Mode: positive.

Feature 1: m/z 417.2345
55.0551 3
69.0707 8 C5H9+
70.0660 6 C4H8N+
72.0816 43 C4H10N+
84.0815 2
85.0291 2
86.0971 100 C5H12N+
107.0497 2
110.0716 2
129.1026 2
143.1181 21 C7H15N2O+
163.1120 2
171.1129 15 C8H15N2O2+
185.1652 2
237.1027 3
237.1494 2
239.1762 2
247.1291 30 C10H19N2O5+
255.1130 2
284.1971 3
Assignment: C18H33N4O7+; most likely C18H32N4O7 as [M+H]+. No structure assigned. Likely class: Polypeptides. Estimated probability 0.97. CE 27.5.

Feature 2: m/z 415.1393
53.0394 3
65.0394 3
67.0551 4
69.0344 13 C4H5O+
79.0550 5 C6H7+
81.0343 14 C5H5O+
81.0704 3
85.0291 10 C4H5O2+
86.0969 4
91.0548 4
93.0703 3
97.0289 4
103.0549 7 C8H7+
105.0704 8 C8H9+
107.0496 72 C7H7O+
109.0289 5 C6H5O2+
111.0444 3
119.0496 5 C8H7O+
121.0288 100 C7H5O2+
121.0651 4
127.0391 7 C6H7O3+
131.0493 73 C9H7O+
133.0650 18 C9H9O+
147.0441 12 C9H7O2+
149.0597 7 C9H9O2+
159.0443 27 C10H7O2+
177.0550 22 C10H9O3+
179.0862 6 C14H11+
197.0962 8 C14H13O+
207.0803 3
210.0683 7
225.0911 77 C15H13O2+
251.0704 5 C16H11O3+
253.0860 28 C16H13O3+
397.1301 4 C22H21O7+
415.1395 4 C22H23O8+ (precursor)
Assignment: The ion is C22H23O8+. Estimated probability 0.98. CE 27.5.

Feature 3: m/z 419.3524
55.0551 33 C4H7+
67.0551 32 C5H7+
69.0707 50 C5H9+
79.0549 24 C6H7+
81.0706 100 C6H9+
83.0862 16 C6H11+
91.0548 18 C7H7+
93.0705 40 C7H9+
95.0861 85 C7H11+
105.0704 27 C8H9+
107.0497 23 C7H7O+
107.0860 43 C8H11+
109.1016 43 C8H13+
119.0859 34 C9H11+
121.1015 30 C9H13+
123.0808 36 C8H11O+
123.1171 24 C9H15+
131.0858 15 C10H11+
133.1014 24 C10H13+
135.0806 20 C9H11O+
135.1169 19 C10H15+
137.0598 14 C8H9O2+
137.1326 12 C10H17+
145.1014 17 C11H13+
147.1168 18 C11H15+
149.1326 18 C11H17+
157.1014 14 C12H13+
159.1170 21 C12H15+
161.1328 19 C12H17+
177.1275 18 C12H17O+
189.1274 26 C13H17O+
226.0989 22
242.0924 13
257.1165 77
383.3307 28
401.3424 34 C27H45O2+
Assignment: C27H47O3+; most likely C27H46O3 as [M+H]+. No structure assigned. Likely class: Steroids and steroid derivatives. Estimated probability 0.91. CE 27.5.
Structure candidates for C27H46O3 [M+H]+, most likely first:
  7alpha,25-dihydroxycholesterol, CC(CCCC(C)(C)O)C1CCC2C3C(O)C=C4CC(O)CCC4(C)C3CCC12C 12%
  cholestan-6-oxo-3,5-diol (LMST01010126), CC(C)CCCC(C)C1CCC2C3CC(=O)C4(O)CC(O)CCC4(C)C3CCC12C 11%
  CC(C)CCCC(C)C1CCC2C3C=CC4(OO)CC(O)CCC4(C)C3CCC12C 5%
  cholest-5-ene-3beta,7alpha,26-triol, CC(CO)CCCC(C)C1CCC2C3C(O)C=C4CC(O)CCC4(C)C3CCC12C 5%
  CC(C)CCCC(C)C1CCC2C3C(O)C=C4CC(O)C(O)CC4(C)C3CCC12C 5%
  other 62%

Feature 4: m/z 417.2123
55.0551 30 C4H7+
57.0344 24 C3H5O+
61.0293 53 C2H5O2+
67.0551 64 C5H7+
69.0343 29 C4H5O+
69.0707 34 C5H9+
73.0291 24 C3H5O2+
79.0550 64 C6H7+
81.0342 33 C5H5O+
81.0706 61 C6H9+
83.0499 19 C5H7O+
83.0864 14 C6H11+
85.0291 50 C4H5O2+
91.0397 33 C3H7O3+
91.0548 28 C7H7+
93.0705 73 C7H9+
95.0862 33 C7H11+
97.0290 46 C5H5O2+
97.0653 18 C6H9O+
105.0704 19 C8H9+
107.0496 48 C7H7O+
107.0860 57 C8H11+
109.0286 15 C6H5O2+
109.1017 26 C8H13+
119.0859 18 C9H11+
121.1017 26 C9H13+
127.0392 17 C6H7O3+
133.1016 16 C10H13+
135.1169 100 C10H15+
137.0602 19 C8H9O2+
145.1013 25 C11H13+
163.1118 22 C11H15O+
167.0707 44 C9H11O3+
181.0500 16 C9H9O4+
181.1224 41 C11H17O2+
255.1589 71 C14H23O4+
Assignment: The ion is C20H33O9+. Estimated probability 0.96. CE 27.5.

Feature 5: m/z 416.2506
55.0552 9 C4H7+
56.0504 4
69.0708 7 C5H9+
70.0660 19 C4H8N+
72.0816 100 C4H10N+
84.0451 13 C4H6NO+
84.0815 15 C5H10N+
85.0290 4
86.0971 100 C5H12N+
87.0560 8 C3H7N2O+
96.0814 4
98.0243 5 C4H4NO2+
99.0923 4 C5H11N2+
101.0714 4 C4H9N2O+
107.0495 7 C7H7O+
110.0715 4 C5H8N3+
116.0710 4
124.0759 5 C7H10NO+
127.0869 19 C6H11N2O+
129.1027 10 C6H13N2O+
130.0499 9 C5H8NO3+
136.0760 13 C8H10NO+
141.1024 18 C7H13N2O+
143.1178 10 C7H15N2O+
147.0765 8 C5H11N2O3+
169.0973 14 C8H13N2O2+
171.1129 5 C8H15N2O2+
183.1135 4 C9H15N2O2+
185.1646 4
186.1238 53 C8H16N3O2+
200.1395 9 C9H18N3O2+
203.1395 15 C9H19N2O3+
214.1188 32 C9H16N3O3+
228.1348 4 C10H18N3O3+
242.1500 4
327.2035 7 C15H27N4O4+
Assignment: C18H34N5O6+; most likely C18H33N5O6 as [M+H]+. No structure assigned. Estimated probability 0.98. CE 27.5.
Structure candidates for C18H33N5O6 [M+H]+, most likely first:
  CCC(C)C(NC(=O)C(NC(=O)C(N)CC(N)=O)C(C)C)C(=O)NC(C)C(=O)O (in silico) 6%
  CC(C)CC(NC(=O)C(NC(=O)C(N)CC(N)=O)C(C)C)C(=O)NC(C)C(=O)O (in silico) 5%
  other 89%

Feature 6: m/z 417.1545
65.0394 3
67.0548 3
78.0471 3
79.0552 4
81.0703 3
91.0547 3
95.0494 2
103.0547 10 C8H7+
105.0703 3
106.0417 2
107.0496 13 C7H7O+
115.0545 3
117.0702 7 C9H9+
118.0417 3
123.0442 10 C7H7O2+
124.0523 2
131.0492 7 C9H7O+
133.0650 3
145.0649 8 C10H9O+
148.0521 5
151.0392 2
152.0467 2
155.0604 5
163.0754 9 C10H11O2+
167.0704 100 C9H11O3+
173.0599 14 C11H9O2+
181.0496 52 C9H9O4+
191.0703 28 C11H11O3+
205.0866 3
216.1020 3
233.0807 8 C13H13O4+
235.0957 4
387.1441 14 C21H23O7+
417.1547 28 C22H25O8+ (precursor)
Assignment: The ion is C22H25O8+. Estimated probability 0.99. CE 27.5.
Structure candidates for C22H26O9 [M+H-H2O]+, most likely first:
  Ciwujiatone, COc1cc(C(=O)C2COC(c3cc(OC)c(O)c(OC)c3)C2CO)cc(OC)c1O 33%
  other 67%

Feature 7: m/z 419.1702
55.0188 50 C3H3O+
65.0394 9 C5H5+
67.0550 8 C5H7+
79.0548 9 C6H7+
82.0417 7
91.0548 6 C7H7+
103.0547 23 C8H7+
105.0703 16 C8H9+
107.0497 18 C7H7O+
115.0546 10 C9H7+
121.0649 8 C8H9O+
123.0444 9 C7H7O2+
131.0493 27 C9H7O+
133.0647 15 C9H9O+
137.0597 10 C8H9O2+
144.0570 7
148.0519 13 C9H8O2+•
149.0600 18 C9H9O2+
159.0805 12 C11H11O+
161.0603 14 C10H9O2+
163.0755 21 C10H11O2+
167.0705 69 C9H11O3+
171.0657 6 C8H11O4+
177.0545 49 C10H9O3+
181.0495 100 C9H9O4+
187.0754 7 C12H11O2+
191.0702 75 C11H11O3+
193.0859 8 C11H13O3+
205.0863 10 C12H13O3+
209.0809 80 C11H13O4+
219.1013 9 C13H15O3+
249.1122 25 C14H17O4+
265.1083 7 C14H17O5+
369.1337 7 C21H21O6+
401.1606 18 C22H25O7+
419.1691 14 C22H27O8+ (precursor)
Assignment: The ion is C22H27O8+. Estimated probability 1.00. CE 27.5.
Structure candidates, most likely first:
  syringaresinol, COc1cc(C2OCC3C(c4cc(OC)c(O)c(OC)c4)OCC23)cc(OC)c1O as [M+H]+ 14%
  COc1cc(C(O)C(CO)Oc2c(OC)cc(C=CCO)cc2OC)cc(OC)c1O as [M+H-H2O]+ 4%
  COc1cc(C2OC(c3cc(OC)c(O)c(OC)c3)C(CO)C2CO)cc(OC)c1O as [M+H-H2O]+ 4%
  other 78%

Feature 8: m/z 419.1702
55.0188 50 C3H3O+
65.0394 9 C5H5+
67.0550 8 C5H7+
79.0548 9 C6H7+
82.0417 7
91.0548 6 C7H7+
103.0547 23 C8H7+
105.0703 16 C8H9+
107.0497 18 C7H7O+
115.0546 10 C9H7+
121.0649 8 C8H9O+
123.0444 9 C7H7O2+
131.0493 27 C9H7O+
133.0647 15 C9H9O+
137.0597 10 C8H9O2+
144.0570 7
148.0519 13 C9H8O2+•
149.0600 18 C9H9O2+
159.0805 12 C11H11O+
161.0603 14 C10H9O2+
163.0755 21 C10H11O2+
167.0705 69 C9H11O3+
171.0657 6 C8H11O4+
177.0545 49 C10H9O3+
181.0495 100 C9H9O4+
187.0754 7 C12H11O2+
191.0702 75 C11H11O3+
193.0859 8 C11H13O3+
205.0863 10 C12H13O3+
209.0809 80 C11H13O4+
219.1013 9 C13H15O3+
249.1122 25 C14H17O4+
265.1083 7 C14H17O5+
369.1337 7 C21H21O6+
401.1606 18 C22H25O7+
419.1691 14 C22H27O8+ (precursor)
Assignment: The ion is C22H27O8+. Estimated probability 1.00. CE 27.5.
Structure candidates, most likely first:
  syringaresinol, COc1cc(C2OCC3C(c4cc(OC)c(O)c(OC)c4)OCC23)cc(OC)c1O as [M+H]+ 14%
  COc1cc(C(O)C(CO)Oc2c(OC)cc(C=CCO)cc2OC)cc(OC)c1O as [M+H-H2O]+ 4%
  COc1cc(C2OC(c3cc(OC)c(O)c(OC)c3)C(CO)C2CO)cc(OC)c1O as [M+H-H2O]+ 4%
  other 78%

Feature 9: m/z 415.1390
53.0393 4
65.0393 3
67.0550 3
69.0343 12 C4H5O+
70.0658 3
79.0548 4
81.0342 14 C5H5O+
81.0704 4
85.0291 10 C4H5O2+
86.0970 3
91.0546 3
93.0704 3
97.0291 6 C5H5O2+
103.0547 7 C8H7+
105.0700 8 C8H9+
107.0496 70 C7H7O+
109.0285 6 C6H5O2+
119.0495 4
121.0287 100 C7H5O2+
121.0648 4
127.0390 4 C6H7O3+
131.0493 65 C9H7O+
133.0651 13 C9H9O+
147.0441 8 C9H7O2+
149.0600 5 C9H9O2+
159.0443 26 C10H7O2+
167.0703 3
177.0548 18 C10H9O3+
179.0857 6 C14H11+
182.0727 4
197.0964 6 C14H13O+
210.0680 6
225.0911 71 C15H13O2+
253.0861 28 C16H13O3+
397.1268 5
415.1392 3 C22H23O8+ (precursor)
Assignment: The ion is C22H23O8+. Estimated probability 0.98. CE 27.5.

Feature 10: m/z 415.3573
55.0551 20 C4H7+
57.0709 10 C4H9+
67.0552 38 C5H7+
69.0708 38 C5H9+
71.0498 14 C4H7O+
71.0862 10 C5H11+
79.0550 27 C6H7+
81.0706 79 C6H9+
83.0862 17 C6H11+
91.0549 16 C7H7+
93.0705 72 C7H9+
95.0862 100 C7H11+
97.0654 12 C6H9O+
97.1016 14 C7H13+
99.0447 45 C5H7O2+
105.0703 35 C8H9+
107.0497 12 C7H7O+
107.0860 67 C8H11+
109.1015 53 C8H13+
119.0860 55 C9H11+
121.1017 47 C9H13+
123.1170 33 C9H15+
133.1011 24 C10H13+
135.1170 41 C10H15+
137.1325 16 C10H17+
141.0910 17 C8H13O2+
145.1014 12 C11H13+
147.1169 18 C11H15+
149.1328 46 C11H17+
159.1171 10 C12H15+
161.1329 22 C12H17+
163.1485 29 C12H19+
177.1643 10 C13H21+
205.1953 11 C15H25+
397.3469 16 C28H45O+
415.3564 43 C28H47O2+ (precursor)
Assignment: The ion is C28H47O2+. Estimated probability 1.00. CE 27.5.

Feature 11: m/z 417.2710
55.0552 9 C4H7+
69.0708 6 C5H9+
70.0659 5 C4H8N+
72.0816 100 C4H10N+
74.0610 3
84.0451 3
85.0292 4
86.0971 98 C5H12N+
107.0496 2
116.0711 2
143.1179 2
163.1121 3
171.1494 29 C9H19N2O+
181.1220 2
185.1648 3
199.1443 29 C10H19N2O2+
201.1237 4 C9H17N2O3+
215.1394 3
219.1342 24 C9H19N2O4+
243.1334 4
255.1595 3
312.2284 3
Assignment: C19H37N4O6+; most likely C19H36N4O6 as [M+H]+. No structure assigned. Estimated probability 0.98. CE 27.5.
Structure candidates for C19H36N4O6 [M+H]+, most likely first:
  CCC(C)C(NC(=O)C(NC(=O)C(N)C(C)C)C(C)C)C(=O)NC(CO)C(=O)O (in silico) 8%
  CC(C)CC(NC(=O)C(NC(=O)C(N)C(C)C)C(C)C)C(=O)NC(CO)C(=O)O (in silico) 3%
  other 89%

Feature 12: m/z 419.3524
55.0551 33 C4H7+
67.0551 32 C5H7+
69.0707 50 C5H9+
79.0549 24 C6H7+
81.0706 100 C6H9+
83.0862 16 C6H11+
91.0548 18 C7H7+
93.0705 40 C7H9+
95.0861 85 C7H11+
105.0704 27 C8H9+
107.0497 23 C7H7O+
107.0860 43 C8H11+
109.1016 43 C8H13+
119.0859 34 C9H11+
121.1015 30 C9H13+
123.0808 36 C8H11O+
123.1171 24 C9H15+
131.0858 15 C10H11+
133.1014 24 C10H13+
135.0806 20 C9H11O+
135.1169 19 C10H15+
137.0598 14 C8H9O2+
137.1326 12 C10H17+
145.1014 17 C11H13+
147.1168 18 C11H15+
149.1326 18 C11H17+
157.1014 14 C12H13+
159.1170 21 C12H15+
161.1328 19 C12H17+
177.1275 18 C12H17O+
189.1274 26 C13H17O+
226.0989 22
242.0924 13
257.1165 77
383.3307 28
401.3424 34 C27H45O2+
Assignment: C27H47O3+; most likely C27H46O3 as [M+H]+. No structure assigned. Estimated probability 0.91. CE 27.5.
Structure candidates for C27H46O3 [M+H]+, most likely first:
  7alpha,25-dihydroxycholesterol, CC(CCCC(C)(C)O)C1CCC2C3C(O)C=C4CC(O)CCC4(C)C3CCC12C 12%
  cholestan-6-oxo-3,5-diol (LMST01010126), CC(C)CCCC(C)C1CCC2C3CC(=O)C4(O)CC(O)CCC4(C)C3CCC12C 11%
  CC(C)CCCC(C)C1CCC2C3C=CC4(OO)CC(O)CCC4(C)C3CCC12C 5%
  cholest-5-ene-3beta,7alpha,26-triol, CC(CO)CCCC(C)C1CCC2C3C(O)C=C4CC(O)CCC4(C)C3CCC12C 5%
  CC(C)CCCC(C)C1CCC2C3C(O)C=C4CC(O)C(O)CC4(C)C3CCC12C 5%
  other 62%

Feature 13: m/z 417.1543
65.0395 3
67.0549 2
78.0469 3
79.0549 3
85.0288 2
91.0547 2
103.0547 7 C8H7+
106.0417 2
107.0496 7 C7H7O+
115.0546 4
117.0702 5 C9H9+
123.0443 8 C7H7O2+
124.0521 3
131.0494 6 C9H7O+
145.0648 8 C10H9O+
148.0519 4
152.0467 2
155.0602 3
163.0753 5 C10H11O2+
167.0704 100 C9H11O3+
173.0599 14 C11H9O2+
181.0497 47 C9H9O4+
191.0703 19 C11H11O3+
205.0861 4
233.0809 8 C13H13O4+
235.0967 5 C13H15O4+
387.1442 11 C21H23O7+
417.1543 26 C22H25O8+ (precursor)
Assignment: The ion is C22H25O8+. Estimated probability 0.98. CE 27.5.

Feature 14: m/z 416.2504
55.0551 3
69.0707 6 C5H9+
70.0659 6 C4H8N+
72.0816 45 C4H10N+
84.0814 5 C5H10N+
85.0290 3
86.0971 100 C5H12N+
87.0561 4 C3H7N2O+
107.0496 2
129.1024 3
133.0609 18 C4H9N2O3+
143.1180 12 C7H15N2O+
157.1337 5 C8H17N2O+
171.1130 16 C8H15N2O2+
185.1282 2
229.1180 3
239.1753 4 C13H23N2O2+
246.1450 21 C10H20N3O4+
284.1974 5 C14H26N3O3+
Assignment: C18H34N5O6+; most likely C18H33N5O6 as [M+H]+. No structure assigned. Estimated probability 0.95. CE 27.5.

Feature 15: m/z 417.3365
55.0551 27 C4H7+
57.0708 11 C4H9+
67.0550 38 C5H7+
69.0707 38 C5H9+
79.0551 20 C6H7+
81.0706 100 C6H9+
83.0863 17 C6H11+
85.0655 14 C5H9O+
91.0547 13 C7H7+
93.0704 21 C7H9+
95.0861 73 C7H11+
97.1016 12 C7H13+
105.0703 15 C8H9+
107.0497 21 C7H7O+
107.0860 21 C8H11+
109.0651 14 C7H9O+
109.1016 46 C8H13+
111.1171 9 C8H15+
119.0859 16 C9H11+
121.1013 16 C9H13+
123.1172 24 C9H15+
125.0600 11 C7H9O2+
133.1010 12 C10H13+
135.0807 10 C9H11O+
135.1172 11 C10H15+
137.0598 87 C8H9O2+
137.1324 9 C10H17+
145.1017 11 C11H13+
149.0965 11 C10H13O+
159.1166 11 C12H15+
161.0959 11 C11H13O+
167.0706 40 C9H11O3+
181.0496 16
381.3132 10
399.3278 24 C27H43O2+
417.3357 24 C27H45O3+ (precursor)
Assignment: The ion is C27H45O3+. Estimated probability 1.00. CE 27.5.

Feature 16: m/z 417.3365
55.0551 25 C4H7+
57.0707 11 C4H9+
67.0551 41 C5H7+
69.0707 39 C5H9+
79.0550 28 C6H7+
81.0706 100 C6H9+
83.0862 18 C6H11+
85.0655 13 C5H9O+
91.0548 20 C7H7+
93.0704 25 C7H9+
95.0861 61 C7H11+
97.1017 11 C7H13+
105.0704 22 C8H9+
107.0496 40 C7H7O+
107.0860 27 C8H11+
109.0653 13 C7H9O+
109.1016 41 C8H13+
119.0856 19 C9H11+
121.1014 15 C9H13+
123.0443 10 C7H7O2+
123.1170 20 C9H15+
131.0494 10 C9H7O+
133.1012 12 C10H13+
135.0807 11 C9H11O+
135.1168 18 C10H15+
137.0598 78 C8H9O2+
137.1325 13 C10H17+
145.1014 12 C11H13+
159.1171 10 C12H15+
161.0965 11 C11H13O+
167.0705 86 C9H11O3+
181.0497 36
191.0703 12 C11H11O3+
387.1442 10
399.3266 24 C27H43O2+
417.3415 18 C27H45O3+ (precursor)
Assignment: The ion is C27H45O3+. Estimated probability 1.00. CE 27.5.
Structure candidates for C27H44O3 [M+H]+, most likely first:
  Calcitriol, C=C1C(=CC=C2CCCC3(C)C2CCC3C(C)CCCC(C)(C)O)CC(O)CC1O 9%
  Tacalcitol, C=C1C(=CC=C2CCCC3(C)C2CCC3C(C)CCC(O)C(C)C)CC(O)CC1O 4%
  other 87%

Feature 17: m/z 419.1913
53.0393 10 C4H5+
55.0189 15 C3H3O+
57.0708 22 C4H9+
59.0499 12 C3H7O+
67.0551 17 C5H7+
69.0343 45 C4H5O+
69.0706 9 C5H9+
71.0498 9 C4H7O+
73.0291 11 C3H5O2+
81.0342 42 C5H5O+
81.0706 10 C6H9+
85.0291 79 C4H5O2+
85.0655 13 C5H9O+
87.0082 32 C3H3O3+
95.0861 67 C7H11+
97.0289 23 C5H5O2+
99.0447 18 C5H7O2+
99.0808 15 C6H11O+
105.0188 21 C3H5O4+
107.0859 17 C8H11+
109.0288 36 C6H5O2+
109.0651 10 C7H9O+
109.1015 19 C8H13+
113.0965 64 C7H13O+
127.0392 66 C6H7O3+
127.1119 10 C8H15O+
135.1168 16 C10H15+
137.1322 13 C10H17+
145.0496 26 C6H9O4+
153.1275 100 C10H17O+
155.1433 28 C10H19O+
159.0288 21 C6H7O5+
171.1385 20 C10H19O2+
212.0838 8
231.0503 15 C9H11O7+
273.0580 56
Assignment: The ion is C19H31O10+. Estimated probability 0.98. CE 27.5.

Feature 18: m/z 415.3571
55.0552 20 C4H7+
67.0552 22 C5H7+
69.0706 28 C5H9+
79.0549 23 C6H7+
81.0707 51 C6H9+
83.0862 20 C6H11+
91.0549 26 C7H7+
93.0705 70 C7H9+
95.0861 100 C7H11+
99.0807 12 C6H11O+
105.0704 29 C8H9+
107.0860 67 C8H11+
109.1015 54 C8H13+
119.0860 65 C9H11+
121.1014 97 C9H13+
123.1170 33 C9H15+
131.0857 9 C10H11+
133.1015 43 C10H13+
135.1169 56 C10H15+
137.1325 9 C10H17+
145.1011 15 C11H13+
147.1170 31 C11H15+
149.1328 29 C11H17+
161.1326 35 C12H17+
163.1482 27 C12H19+
173.1327 20 C13H17+
175.1481 39 C13H19+
177.1639 9 C13H21+
187.1482 16 C14H19+
189.1642 29 C14H21+
191.1793 67 C14H23+
203.1793 16 C15H23+
217.1951 12 C16H25+
219.2105 25
397.3480 66 C28H45O+
415.3560 9 C28H47O2+ (precursor)
Assignment: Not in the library, but it fragments like Dipterocarpol (CC(C)=CCCC(C)(O)C1CCC2(C)C1CCC1C3(C)CCC(=O)C(C)(C)C3CCC12C) offset by -28.0313 = -C2H4. So [M+H]+ of C28H46O2. The link is tentative. CE 27.5.

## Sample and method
Species named by the depositors: Bletilla striata
Instrument: Q Exactive
Data set: Reference metabolome of Bletilla striata, several tissues, redundant spectra removed
